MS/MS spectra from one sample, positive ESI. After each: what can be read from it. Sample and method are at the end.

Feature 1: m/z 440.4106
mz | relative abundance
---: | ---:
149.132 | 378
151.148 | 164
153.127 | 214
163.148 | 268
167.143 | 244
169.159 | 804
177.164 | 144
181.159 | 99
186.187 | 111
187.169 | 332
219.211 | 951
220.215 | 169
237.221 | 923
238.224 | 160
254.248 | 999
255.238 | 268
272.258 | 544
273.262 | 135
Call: C27H54NO3+; most likely C27H53NO3 as [M+H]+. No structure assigned. (p = 0.96). Retention time: 368 s.
Fragment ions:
- m/z 272.258 C16H34NO2+
- m/z 254.248 C16H32NO+
- m/z 237.221 C16H29O+
- m/z 219.211 C16H27+
- m/z 187.169 C11H23O2+
- m/z 181.159 C12H21O+
- m/z 177.164 C13H21+
- m/z 169.159 C11H21O+
- m/z 167.143 C11H19O+
- m/z 163.148 C12H19+
- m/z 153.127 C10H17O+
- m/z 151.148 C11H19+
- m/z 149.132 C11H17+

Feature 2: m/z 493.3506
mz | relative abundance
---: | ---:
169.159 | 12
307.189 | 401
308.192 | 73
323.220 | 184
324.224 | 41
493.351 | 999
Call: C27H50NaO6+; most likely C27H50O6 as [M+Na]+. No structure assigned. (p = 0.92). Retention time: 371 s.
Fragment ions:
- m/z 493.351 C27H50NaO6+ (precursor)
- m/z 323.220 C17H32NaO4+
- m/z 307.189 C16H28NaO4+

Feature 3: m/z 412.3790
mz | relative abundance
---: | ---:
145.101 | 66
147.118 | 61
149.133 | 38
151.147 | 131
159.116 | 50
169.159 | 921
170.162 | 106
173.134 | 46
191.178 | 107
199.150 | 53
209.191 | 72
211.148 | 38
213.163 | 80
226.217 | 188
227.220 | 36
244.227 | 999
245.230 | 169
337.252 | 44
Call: The ion is C25H50NO3+. (p = 0.97). Retention time: 372 s.
Fragment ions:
- m/z 244.227 C14H30NO2+
- m/z 226.217 C14H28NO+
- m/z 213.163 C16H21+
- m/z 209.191 C14H25O+
- m/z 169.159 C11H21O+
- m/z 159.116 C12H15+
- m/z 151.147 C11H19+
- m/z 147.118 C11H15+
- m/z 145.101 C11H13+

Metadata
Acquired on: maXis
Run type: standard
Material: synthetic acyl ester mixture with fatty acid C11:0
Method: LC-MS/MS, maXis Q-ToF, positive mode
Dataset: Synthetic mixtures of acyl esters
